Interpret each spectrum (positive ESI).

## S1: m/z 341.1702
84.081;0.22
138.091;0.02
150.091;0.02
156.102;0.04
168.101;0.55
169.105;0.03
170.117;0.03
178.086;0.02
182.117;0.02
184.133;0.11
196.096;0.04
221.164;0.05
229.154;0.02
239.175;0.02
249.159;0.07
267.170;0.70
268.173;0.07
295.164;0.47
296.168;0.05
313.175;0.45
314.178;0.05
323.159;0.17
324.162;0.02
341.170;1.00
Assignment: C16H25N2O6+; most likely C16H24N2O6 as [M+H]+. No structure assigned. RT 4.1 min.
Fragment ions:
84.081 = C5H10N+
156.102 = C8H14NO2+
168.101 = C9H14NO2+
184.133 = C10H18NO2+
196.096 = C10H14NO3+
221.164 = C13H21N2O+
249.159 = C14H21N2O2+ (C2H4O4 lost)
267.170 = C14H23N2O3+ (C2H2O3 lost)
295.164 = C15H23N2O4+ (CH2O2 lost)
313.175 = C15H25N2O5+ (CO lost)
323.159 = C16H23N2O5+ (H2O lost)
341.170 = precursor

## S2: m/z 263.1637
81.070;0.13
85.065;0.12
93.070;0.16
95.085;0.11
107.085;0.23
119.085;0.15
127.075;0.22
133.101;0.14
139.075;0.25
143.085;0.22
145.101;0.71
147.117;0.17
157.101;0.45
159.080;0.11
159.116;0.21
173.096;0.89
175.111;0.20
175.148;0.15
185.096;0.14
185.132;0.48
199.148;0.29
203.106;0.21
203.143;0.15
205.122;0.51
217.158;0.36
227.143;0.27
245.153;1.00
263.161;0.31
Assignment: Ion formula C16H23O3+; adduct and structure open. RT 3.9 min.
Fragment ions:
81.070 = C6H9+
85.065 = C5H9O+
93.070 = C7H9+
95.085 = C7H11+
107.085 = C8H11+
119.085 = C9H11+
127.075 = C7H11O2+
139.075 = C8H11O2+
143.085 = C11H11+
145.101 = C11H13+
147.117 = C11H15+
157.101 = C12H13+
159.080 = C11H11O+
159.116 = C12H15+
173.096 = C12H13O+ (C4H10O2 lost)
175.111 = C12H15O+ (C4H8O2 lost)
175.148 = C13H19+ (C3H4O3 lost)
185.096 = C13H13O+ (C3H10O2 lost)
185.132 = C14H17+ (C2H6O3 lost)
199.148 = C15H19+ (CH2O2 + H2O lost)
203.106 = C13H15O2+ (C3H8O lost)
203.143 = C14H19O+ (C2H4O2 lost)
205.122 = C13H17O2+ (C3H6O lost)
217.158 = C15H21O+ (CH2O2 lost)
227.143 = C16H19O+ (2 H2O lost)
245.153 = C16H21O2+ (H2O lost)
263.161 = precursor

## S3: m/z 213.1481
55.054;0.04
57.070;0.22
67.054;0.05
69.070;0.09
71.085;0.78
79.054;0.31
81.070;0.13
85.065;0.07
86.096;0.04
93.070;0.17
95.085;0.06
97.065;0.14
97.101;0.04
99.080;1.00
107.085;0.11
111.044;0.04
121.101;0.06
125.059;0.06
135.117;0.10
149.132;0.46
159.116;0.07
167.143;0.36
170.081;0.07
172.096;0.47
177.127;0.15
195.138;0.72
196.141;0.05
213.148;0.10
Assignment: C12H21O3+; most likely C12H20O3 as [M+H]+. No structure assigned. RT 4.1 min.
Fragment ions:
55.054 = C4H7+
57.070 = C4H9+
67.054 = C5H7+
69.070 = C5H9+
71.085 = C5H11+
79.054 = C6H7+
81.070 = C6H9+
85.065 = C5H9O+
93.070 = C7H9+
95.085 = C7H11+
97.065 = C6H9O+
97.101 = C7H13+
99.080 = C6H11O+
107.085 = C8H11+
111.044 = C6H7O2+
125.059 = C7H9O2+ (C5H12O lost)
135.117 = C10H15+ (C2H6O3 lost)
149.132 = C11H17+ (CH2O2 + H2O lost)
159.116 = C12H15+ (3 H2O lost)
167.143 = C11H19O+ (CH2O2 lost)
177.127 = C12H17O+ (2 H2O lost)
195.138 = C12H19O2+ (H2O lost)
213.148 = precursor

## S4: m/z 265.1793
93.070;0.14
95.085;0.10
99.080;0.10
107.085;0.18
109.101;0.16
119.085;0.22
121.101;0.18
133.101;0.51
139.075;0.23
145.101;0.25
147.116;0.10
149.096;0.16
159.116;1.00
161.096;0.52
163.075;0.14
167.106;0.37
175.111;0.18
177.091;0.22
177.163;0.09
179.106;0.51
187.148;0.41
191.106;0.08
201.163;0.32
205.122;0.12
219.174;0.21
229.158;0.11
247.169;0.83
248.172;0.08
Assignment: Ion formula C16H25O3+; adduct and structure open. RT 4.1 min.
Fragment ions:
93.070 = C7H9+
95.085 = C7H11+
99.080 = C6H11O+
107.085 = C8H11+
109.101 = C8H13+
119.085 = C9H11+
139.075 = C8H11O2+
145.101 = C11H13+
147.116 = C11H15+
149.096 = C10H13O+
159.116 = C12H15+
161.096 = C11H13O+
163.075 = C10H11O2+
167.106 = C10H15O2+ (C6H10O lost)
175.111 = C12H15O+ (C4H10O2 lost)
177.091 = C11H13O2+ (C5H12O lost)
177.163 = C13H21+ (C3H4O3 lost)
179.106 = C11H15O2+ (C5H10O lost)
187.148 = C14H19+ (C2H6O3 lost)
191.106 = C12H15O2+ (C4H10O lost)
201.163 = C15H21+ (CH2O2 + H2O lost)
205.122 = C13H17O2+ (C3H8O lost)
219.174 = C15H23O+ (CH2O2 lost)
229.158 = C16H21O+ (2 H2O lost)
247.169 = C16H23O2+ (H2O lost)

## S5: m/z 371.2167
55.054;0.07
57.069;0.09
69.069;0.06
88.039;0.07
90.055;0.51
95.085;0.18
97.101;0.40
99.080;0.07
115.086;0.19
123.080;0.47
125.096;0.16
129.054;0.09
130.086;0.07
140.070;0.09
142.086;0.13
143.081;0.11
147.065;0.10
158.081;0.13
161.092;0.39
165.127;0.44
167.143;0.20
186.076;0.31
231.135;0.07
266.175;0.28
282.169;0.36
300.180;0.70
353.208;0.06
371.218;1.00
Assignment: Ion formula C18H31N2O6+; adduct and structure open. This ion alone may not settle the call. RT 4.1 min.
Fragment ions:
55.054 = C4H7+
57.069 = C4H9+
69.069 = C5H9+
88.039 = C3H6NO2+
90.055 = C3H8NO2+
95.085 = C7H11+
97.101 = C7H13+
99.080 = C6H11O+
115.086 = C5H11N2O+
123.080 = C8H11O+
125.096 = C8H13O+
129.054 = C6H9O3+
130.086 = C6H12NO2+
140.070 = C7H10NO2+
142.086 = C7H12NO2+
143.081 = C6H11N2O2+
147.065 = C6H11O4+
158.081 = C7H12NO3+
161.092 = C6H13N2O3+
165.127 = C11H17O+
167.143 = C11H19O+
186.076 = C8H12NO4+
266.175 = C15H24NO3+
282.169 = C15H24NO4+ (C3H7NO2 lost)
300.180 = C15H26NO5+ (C3H5NO lost)
371.218 = precursor

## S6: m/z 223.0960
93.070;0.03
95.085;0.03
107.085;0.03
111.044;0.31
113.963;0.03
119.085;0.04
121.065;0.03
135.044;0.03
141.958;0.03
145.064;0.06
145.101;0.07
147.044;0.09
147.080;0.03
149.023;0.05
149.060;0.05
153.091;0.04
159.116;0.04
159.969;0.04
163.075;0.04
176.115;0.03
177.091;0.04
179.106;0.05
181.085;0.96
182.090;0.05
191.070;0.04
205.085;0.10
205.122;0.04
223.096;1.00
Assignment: Ion formula C12H15O4+; adduct and structure open. RT 4.1 min.
Fragment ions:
111.044 = C6H7O2+
119.085 = C9H11+
145.064 = C10H9O+ (C2H6O3 lost)
145.101 = C11H13+ (CH2O4 lost)
147.044 = C9H7O2+ (C3H8O2 lost)
149.023 = C8H5O3+ (C4H10O lost)
149.060 = C9H9O2+ (C3H6O2 lost)
153.091 = C9H13O2+ (C3H2O2 lost)
177.091 = C11H13O2+ (CH2O2 lost)
179.106 = C11H15O2+ (CO2 lost)
181.085 = C10H13O3+ (C2H2O lost)
205.085 = C12H13O3+ (H2O lost)
223.096 = precursor

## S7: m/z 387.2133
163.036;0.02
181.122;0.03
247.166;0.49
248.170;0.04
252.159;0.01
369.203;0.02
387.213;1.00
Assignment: C21H32NaO5+; most likely C21H32O5 as [M+Na]+. No structure assigned. RT 3.9 min.
Chance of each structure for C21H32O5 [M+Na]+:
Talarolutin B, CC1CC(=O)C2=C(O1)OC1(C)CCC3C(C)(C)C(O)CC(O)C3(C)C1C2, p=22%
Tricycloalternarene 6a, CC(CCC(O)C(C)(C)O)C1=CCC2(C)OC3=C(CC12)C(=O)CCC3O, p=11%
Tricycloalternarene E, CC(CO)CCCC(C)C1=CCC2(C)OC3=C(CC12O)C(=O)C(O)CC3, p=11%
Tricycloalternarene 6b, CC(CCC(O)C(C)(C)O)C1=CCC2(C)OC3=C(CC12)C(=O)C(O)CC3, p=8%
not listed, p=48%
Fragment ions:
163.036 = C7H8NaO3+
181.122 = C11H17O2+
247.166 = C14H24NaO2+
369.203 = C21H30NaO4+ (H2O lost)
387.213 = precursor

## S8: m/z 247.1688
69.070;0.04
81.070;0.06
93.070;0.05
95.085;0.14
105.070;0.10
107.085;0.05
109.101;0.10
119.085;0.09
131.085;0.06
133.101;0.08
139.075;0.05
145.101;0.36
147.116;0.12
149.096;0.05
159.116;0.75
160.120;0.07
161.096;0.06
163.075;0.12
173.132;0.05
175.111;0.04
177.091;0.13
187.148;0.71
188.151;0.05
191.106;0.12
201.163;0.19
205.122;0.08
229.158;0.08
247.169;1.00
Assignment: Ion formula C16H23O2+; adduct and structure open. RT 4.1 min.
Fragment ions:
69.070 = C5H9+
81.070 = C6H9+
93.070 = C7H9+
95.085 = C7H11+
105.070 = C8H9+
107.085 = C8H11+
109.101 = C8H13+
119.085 = C9H11+
131.085 = C10H11+
139.075 = C8H11O2+
145.101 = C11H13+
147.116 = C11H15+
149.096 = C10H13O+ (C6H10O lost)
159.116 = C12H15+ (C4H8O2 lost)
161.096 = C11H13O+ (C5H10O lost)
163.075 = C10H11O2+ (C6H12 lost)
173.132 = C13H17+ (C3H6O2 lost)
175.111 = C12H15O+ (C4H8O lost)
177.091 = C11H13O2+ (C5H10 lost)
187.148 = C14H19+ (C2H4O2 lost)
191.106 = C12H15O2+ (C4H8 lost)
201.163 = C15H21+ (CH2O2 lost)
205.122 = C13H17O2+ (C3H6 lost)
229.158 = C16H21O+ (H2O lost)
247.169 = precursor

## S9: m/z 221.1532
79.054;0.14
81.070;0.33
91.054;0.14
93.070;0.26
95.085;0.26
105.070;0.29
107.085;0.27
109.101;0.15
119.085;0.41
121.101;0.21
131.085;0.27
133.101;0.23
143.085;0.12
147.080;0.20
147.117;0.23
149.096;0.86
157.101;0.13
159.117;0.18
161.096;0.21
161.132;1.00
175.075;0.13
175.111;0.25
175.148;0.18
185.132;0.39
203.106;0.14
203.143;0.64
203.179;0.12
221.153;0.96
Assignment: Ion formula C14H21O2+; adduct and structure open. RT 3.9 min.
Fragment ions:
79.054 = C6H7+
81.070 = C6H9+
91.054 = C7H7+
93.070 = C7H9+
95.085 = C7H11+
105.070 = C8H9+
107.085 = C8H11+
109.101 = C8H13+
119.085 = C9H11+
131.085 = C10H11+ (C4H10O2 lost)
143.085 = C11H11+ (C3H10O2 lost)
147.080 = C10H11O+ (C4H10O lost)
147.117 = C11H15+ (C3H6O2 lost)
149.096 = C10H13O+ (C4H8O lost)
157.101 = C12H13+ (C2H8O2 lost)
159.117 = C12H15+ (C2H6O2 lost)
161.096 = C11H13O+ (C3H8O lost)
161.132 = C12H17+ (C2H4O2 lost)
175.111 = C12H15O+ (C2H6O lost)
175.148 = C13H19+ (CH2O2 lost)
185.132 = C14H17+ (2 H2O lost)
203.143 = C14H19O+ (H2O lost)
221.153 = precursor

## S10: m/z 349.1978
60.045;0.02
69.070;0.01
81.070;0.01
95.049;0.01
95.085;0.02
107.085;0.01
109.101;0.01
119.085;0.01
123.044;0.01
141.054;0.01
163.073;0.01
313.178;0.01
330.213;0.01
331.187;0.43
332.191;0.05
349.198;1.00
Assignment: C18H30NaO5+; most likely C18H30O5 as [M+Na]+. No structure assigned. RT 4.2 min.
Chance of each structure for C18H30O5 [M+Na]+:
2,3-dinor-15-F2t-IsoP, CCCCCC(O)C=CC1C(O)CC(O)C1CC=CCC(=O)O, p=7%
16-D1c-PhytoP, CCC(O)C=CC1C(=O)CC(O)C1CCCCCCCC(=O)O, p=3%
not listed, p=90%
Fragment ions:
331.187 = C18H28NaO4+ (H2O lost)
349.198 = precursor

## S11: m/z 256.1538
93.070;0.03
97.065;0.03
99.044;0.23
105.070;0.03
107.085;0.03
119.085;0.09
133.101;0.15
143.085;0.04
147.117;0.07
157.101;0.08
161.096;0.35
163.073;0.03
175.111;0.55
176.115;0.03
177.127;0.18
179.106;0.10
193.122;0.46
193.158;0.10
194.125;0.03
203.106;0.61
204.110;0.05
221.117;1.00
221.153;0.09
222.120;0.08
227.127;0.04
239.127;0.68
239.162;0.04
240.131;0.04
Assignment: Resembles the [M+NH4]+ spectrum of Ambrosic acid (C=C(C(=O)O)C1CC2(C)C(=O)CCC23OC1CC3C, m/z 282.1700); the precursor differs by -C2H2. Likely C13H18O4, observed as [M+NH4]+. The link is tentative. RT 4.0 min.
Fragment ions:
93.070 = C7H9+
97.065 = C6H9O+
99.044 = C5H7O2+
105.070 = C8H9+
107.085 = C8H11+
119.085 = C9H11+
143.085 = C11H11+
147.117 = C11H15+
157.101 = C12H13+ (CH9NO4 lost)
161.096 = C11H13O+ (C2H9NO3 lost)
175.111 = C12H15O+ (CH7NO3 lost)
177.127 = C12H17O+ (CH5NO3 lost)
193.122 = C12H17O2+ (CH5NO2 lost)
203.106 = C13H15O2+ (2 H2O + NH3 lost)
221.117 = C13H17O3+ (H2O + NH3 lost)
239.127 = C13H19O4+ (NH3 lost)

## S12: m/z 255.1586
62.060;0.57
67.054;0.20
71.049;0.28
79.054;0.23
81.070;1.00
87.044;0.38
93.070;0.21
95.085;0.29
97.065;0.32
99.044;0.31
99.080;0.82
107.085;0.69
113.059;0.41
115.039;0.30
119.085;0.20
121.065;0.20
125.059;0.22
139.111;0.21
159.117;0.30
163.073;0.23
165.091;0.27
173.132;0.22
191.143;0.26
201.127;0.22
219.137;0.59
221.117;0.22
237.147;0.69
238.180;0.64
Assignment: Ion formula C14H23O4+; adduct and structure open. RT 4.1 min.
Fragment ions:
67.054 = C5H7+
71.049 = C4H7O+
79.054 = C6H7+
81.070 = C6H9+
87.044 = C4H7O2+
93.070 = C7H9+
95.085 = C7H11+
97.065 = C6H9O+
99.044 = C5H7O2+
99.080 = C6H11O+
107.085 = C8H11+
113.059 = C6H9O2+
115.039 = C5H7O3+
119.085 = C9H11+
121.065 = C8H9O+
125.059 = C7H9O2+
139.111 = C9H15O+
159.117 = C12H15+ (C2H8O4 lost)
165.091 = C10H13O2+ (C4H10O2 lost)
173.132 = C13H17+ (CH6O4 lost)
191.143 = C13H19O+ (CH2O2 + H2O lost)
201.127 = C14H17O+ (3 H2O lost)
219.137 = C14H19O2+ (2 H2O lost)
221.117 = C13H17O3+ (CH6O lost)
237.147 = C14H21O3+ (H2O lost)

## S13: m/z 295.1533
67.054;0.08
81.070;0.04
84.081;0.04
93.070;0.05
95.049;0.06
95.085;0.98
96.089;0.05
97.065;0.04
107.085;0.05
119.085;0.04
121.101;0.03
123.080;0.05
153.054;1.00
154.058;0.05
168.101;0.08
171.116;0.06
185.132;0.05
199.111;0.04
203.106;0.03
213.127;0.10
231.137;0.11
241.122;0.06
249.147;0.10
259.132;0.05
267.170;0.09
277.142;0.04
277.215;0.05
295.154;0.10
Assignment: Ion formula C16H23O5+; adduct and structure open. RT 4.2 min.
Fragment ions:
67.054 = C5H7+
81.070 = C6H9+
93.070 = C7H9+
95.049 = C6H7O+
95.085 = C7H11+
97.065 = C6H9O+
107.085 = C8H11+
119.085 = C9H11+
123.080 = C8H11O+
153.054 = C8H9O3+
171.116 = C13H15+
185.132 = C14H17+
213.127 = C15H17O+ (CH6O4 lost)
231.137 = C15H19O2+ (CH2O2 + H2O lost)
241.122 = C16H17O2+ (3 H2O lost)
249.147 = C15H21O3+ (CH2O2 lost)
259.132 = C16H19O3+ (2 H2O lost)
295.154 = precursor

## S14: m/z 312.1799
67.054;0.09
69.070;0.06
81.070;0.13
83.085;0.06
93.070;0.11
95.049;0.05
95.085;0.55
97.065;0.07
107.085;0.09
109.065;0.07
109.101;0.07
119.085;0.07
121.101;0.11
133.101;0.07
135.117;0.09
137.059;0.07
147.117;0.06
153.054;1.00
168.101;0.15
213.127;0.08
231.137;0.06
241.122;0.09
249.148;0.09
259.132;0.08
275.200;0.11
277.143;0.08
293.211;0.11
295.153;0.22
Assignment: C16H26NO5+; most likely C16H22O5 as [M+NH4]+. No structure assigned. RT 4.2 min.
Fragment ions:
67.054 = C5H7+
69.070 = C5H9+
81.070 = C6H9+
83.085 = C6H11+
93.070 = C7H9+
95.049 = C6H7O+
95.085 = C7H11+
97.065 = C6H9O+
107.085 = C8H11+
109.065 = C7H9O+
109.101 = C8H13+
119.085 = C9H11+
135.117 = C10H15+
137.059 = C8H9O2+
147.117 = C11H15+
153.054 = C8H9O3+
168.101 = C9H14NO2+
213.127 = C15H17O+ (CH9NO4 lost)
231.137 = C15H19O2+ (CH7NO3 lost)
241.122 = C16H17O2+ (H9NO3 lost)
249.148 = C15H21O3+ (CH5NO2 lost)
259.132 = C16H19O3+ (2 H2O + NH3 lost)
277.143 = C16H21O4+ (H2O + NH3 lost)
295.153 = C16H23O5+ (NH3 lost)

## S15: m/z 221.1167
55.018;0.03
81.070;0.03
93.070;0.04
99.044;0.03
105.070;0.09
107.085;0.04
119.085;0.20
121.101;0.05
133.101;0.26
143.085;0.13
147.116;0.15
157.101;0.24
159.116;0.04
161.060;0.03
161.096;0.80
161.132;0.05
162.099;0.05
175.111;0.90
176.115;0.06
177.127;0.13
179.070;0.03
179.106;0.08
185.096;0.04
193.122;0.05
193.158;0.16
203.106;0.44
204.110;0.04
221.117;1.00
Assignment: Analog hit: Terrecyclic Acid | C=C1C(=O)CC2C3CCC(C(=O)O)C12CC3(C)C | [M+H]+ | delta -28.0313 | -C2H4. Ion C13H17O3+, neutral C13H16O3. The formula is firmer than the structure. May be an in-source fragment of S11. RT 4.0 min.
Fragment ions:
93.070 = C7H9+
105.070 = C8H9+
107.085 = C8H11+
119.085 = C9H11+
143.085 = C11H11+ (C2H6O3 lost)
147.116 = C11H15+ (C2H2O3 lost)
157.101 = C12H13+ (CH2O2 + H2O lost)
159.116 = C12H15+ (CH2O3 lost)
161.096 = C11H13O+ (C2H4O2 lost)
175.111 = C12H15O+ (CH2O2 lost)
177.127 = C12H17O+ (CO2 lost)
179.070 = C10H11O3+ (C3H6 lost)
179.106 = C11H15O2+ (C2H2O lost)
185.096 = C13H13O+ (2 H2O lost)
193.122 = C12H17O2+ (CO lost)
203.106 = C13H15O2+ (H2O lost)
221.117 = precursor

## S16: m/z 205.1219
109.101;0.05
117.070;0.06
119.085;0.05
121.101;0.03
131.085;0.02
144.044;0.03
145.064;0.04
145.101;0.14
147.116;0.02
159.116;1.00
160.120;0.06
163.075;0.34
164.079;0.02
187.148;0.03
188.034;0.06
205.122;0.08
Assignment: Ion formula C13H17O2+; adduct and structure open. RT 4.1 min.
Fragment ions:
109.101 = C8H13+ (C5H4O2 lost)
117.070 = C9H9+ (C4H8O2 lost)
119.085 = C9H11+ (C4H6O2 lost)
145.101 = C11H13+ (C2H4O2 lost)
159.116 = C12H15+ (CH2O2 lost)
163.075 = C10H11O2+ (C3H6 lost)
205.122 = precursor

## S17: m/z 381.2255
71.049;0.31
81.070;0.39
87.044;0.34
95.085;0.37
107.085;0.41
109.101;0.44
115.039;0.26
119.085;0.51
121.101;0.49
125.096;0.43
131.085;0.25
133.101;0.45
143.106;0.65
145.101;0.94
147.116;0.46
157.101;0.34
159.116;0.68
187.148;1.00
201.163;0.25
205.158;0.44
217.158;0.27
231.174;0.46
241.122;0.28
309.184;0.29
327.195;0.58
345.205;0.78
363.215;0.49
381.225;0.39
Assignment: Ion formula C21H33O6+; adduct and structure open. RT 4.1 min.
Fragment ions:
71.049 = C4H7O+
81.070 = C6H9+
87.044 = C4H7O2+
95.085 = C7H11+
107.085 = C8H11+
109.101 = C8H13+
115.039 = C5H7O3+
119.085 = C9H11+
125.096 = C8H13O+
131.085 = C10H11+
143.106 = C8H15O2+
145.101 = C11H13+
147.116 = C11H15+
157.101 = C12H13+
159.116 = C12H15+
187.148 = C14H19+
201.163 = C15H21+
205.158 = C14H21O+
217.158 = C15H21O+
231.174 = C16H23O+
309.184 = C21H25O2+ (H8O4 lost)
327.195 = C21H27O3+ (3 H2O lost)
345.205 = C21H29O4+ (2 H2O lost)
363.215 = C21H31O5+ (H2O lost)
381.225 = precursor

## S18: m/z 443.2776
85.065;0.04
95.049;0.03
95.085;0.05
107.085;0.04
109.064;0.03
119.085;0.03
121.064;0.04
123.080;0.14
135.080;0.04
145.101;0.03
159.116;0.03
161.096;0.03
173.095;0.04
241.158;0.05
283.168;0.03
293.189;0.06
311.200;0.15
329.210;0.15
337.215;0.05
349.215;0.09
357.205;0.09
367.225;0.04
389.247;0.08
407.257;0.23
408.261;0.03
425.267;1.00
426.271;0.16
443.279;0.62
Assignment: Ion formula C27H39O5+; adduct and structure open. RT 4.1 min.
Fragment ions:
95.085 = C7H11+
107.085 = C8H11+
121.064 = C8H9O+
123.080 = C8H11O+
241.158 = C17H21O+
293.189 = C21H25O+
311.200 = C21H27O2+
329.210 = C21H29O3+
337.215 = C23H29O2+
349.215 = C24H29O2+ (C3H10O3 lost)
357.205 = C22H29O4+ (C5H10O lost)
389.247 = C27H33O2+ (3 H2O lost)
407.257 = C27H35O3+ (2 H2O lost)
425.267 = C27H37O4+ (H2O lost)
443.279 = precursor

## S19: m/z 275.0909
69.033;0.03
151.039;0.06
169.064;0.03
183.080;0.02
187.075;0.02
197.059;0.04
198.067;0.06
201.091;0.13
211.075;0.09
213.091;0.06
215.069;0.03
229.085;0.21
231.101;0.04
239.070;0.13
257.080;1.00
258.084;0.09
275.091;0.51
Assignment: C15H15O5+; most likely C15H14O5 as [M+H]+. No structure assigned. Class: Benzopyrans. RT 3.9 min.
Chance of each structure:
Altenuene, COc1cc(O)c2c(c1)C1=CC(O)C(O)CC1(C)OC2=O as [M+H-H2O]+, p=6%
(R)Semivioxanthin, COc1cc(O)c2c(O)c3c(cc2c1)CC(C)OC3=O as [M+H]+, p=5%
COc1cc(O)c2c(c1)C1=CC(=O)CCC1(C)OC2=O as [M+H]+ (in silico), p=3%
not listed, p=86%
Fragment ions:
151.039 = C8H7O3+
201.091 = C13H13O2+ (C2H2O3 lost)
211.075 = C14H11O2+ (CH2O2 + H2O lost)
213.091 = C14H13O2+ (CH2O3 lost)
229.085 = C14H13O3+ (CH2O2 lost)
239.070 = C15H11O3+ (2 H2O lost)
257.080 = C15H13O4+ (H2O lost)
275.091 = precursor

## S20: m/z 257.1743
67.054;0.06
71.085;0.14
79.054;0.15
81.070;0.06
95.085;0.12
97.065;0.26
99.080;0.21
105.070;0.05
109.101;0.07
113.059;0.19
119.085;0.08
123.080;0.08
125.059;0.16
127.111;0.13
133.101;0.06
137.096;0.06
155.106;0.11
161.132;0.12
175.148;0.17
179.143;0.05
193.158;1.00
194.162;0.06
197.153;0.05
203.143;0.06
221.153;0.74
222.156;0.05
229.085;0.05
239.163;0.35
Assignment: Ion formula C14H25O4+; adduct and structure open. RT 4.0 min.
Fragment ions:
67.054 = C5H7+
71.085 = C5H11+
79.054 = C6H7+
81.070 = C6H9+
95.085 = C7H11+
97.065 = C6H9O+
99.080 = C6H11O+
105.070 = C8H9+
109.101 = C8H13+
113.059 = C6H9O2+
119.085 = C9H11+
123.080 = C8H11O+
125.059 = C7H9O2+
127.111 = C8H15O+
137.096 = C9H13O+
155.106 = C9H15O2+
161.132 = C12H17+ (C2H8O4 lost)
175.148 = C13H19+ (CH6O4 lost)
179.143 = C12H19O+ (C2H6O3 lost)
193.158 = C13H21O+ (CH2O2 + H2O lost)
197.153 = C12H21O2+ (C2H4O2 lost)
203.143 = C14H19O+ (3 H2O lost)
221.153 = C14H21O2+ (2 H2O lost)
239.163 = C14H23O3+ (H2O lost)

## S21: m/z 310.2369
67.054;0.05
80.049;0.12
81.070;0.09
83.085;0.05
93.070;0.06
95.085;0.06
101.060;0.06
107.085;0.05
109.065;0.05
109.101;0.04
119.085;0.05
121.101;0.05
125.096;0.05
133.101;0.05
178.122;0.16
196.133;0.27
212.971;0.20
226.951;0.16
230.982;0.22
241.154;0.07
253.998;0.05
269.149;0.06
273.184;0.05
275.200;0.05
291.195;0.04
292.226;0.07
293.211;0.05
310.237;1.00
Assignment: Ion formula C18H32NO3+; adduct and structure open. RT 4.0 min.
Fragment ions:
67.054 = C5H7+
80.049 = C5H6N+
81.070 = C6H9+
83.085 = C6H11+
93.070 = C7H9+
95.085 = C7H11+
101.060 = C5H9O2+
107.085 = C8H11+
109.065 = C7H9O+
109.101 = C8H13+
119.085 = C9H11+
125.096 = C8H13O+
178.122 = C11H16NO+
196.133 = C11H18NO2+
275.200 = C18H27O2+ (H2O + NH3 lost)
292.226 = C18H30NO2+ (H2O lost)
310.237 = precursor

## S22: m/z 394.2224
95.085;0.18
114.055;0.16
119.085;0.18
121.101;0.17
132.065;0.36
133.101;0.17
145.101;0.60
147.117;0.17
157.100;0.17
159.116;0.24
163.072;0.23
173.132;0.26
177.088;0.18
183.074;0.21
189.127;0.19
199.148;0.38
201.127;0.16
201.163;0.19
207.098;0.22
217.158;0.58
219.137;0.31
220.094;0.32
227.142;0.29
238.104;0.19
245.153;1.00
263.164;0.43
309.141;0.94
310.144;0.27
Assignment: Ion formula C21H32NO6+; adduct and structure open. RT 4.1 min.
Fragment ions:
95.085 = C7H11+
114.055 = C5H8NO2+
119.085 = C9H11+
132.065 = C5H10NO3+
145.101 = C11H13+
147.117 = C11H15+
157.100 = C12H13+
159.116 = C12H15+
173.132 = C13H17+
189.127 = C13H17O+
199.148 = C15H19+
201.127 = C14H17O+
201.163 = C15H21+
217.158 = C15H21O+
219.137 = C14H19O2+
227.142 = C16H19O+
245.153 = C16H21O2+
263.164 = C16H23O3+

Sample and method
Source: Alternaria
Instrument: Q Exactive
Material: fungal culture extract
Extract: ethyl acetate
Time: 3 weeks
Method: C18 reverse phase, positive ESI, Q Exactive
Data set: Chemical and Genetic Fungal Diversity
Accession: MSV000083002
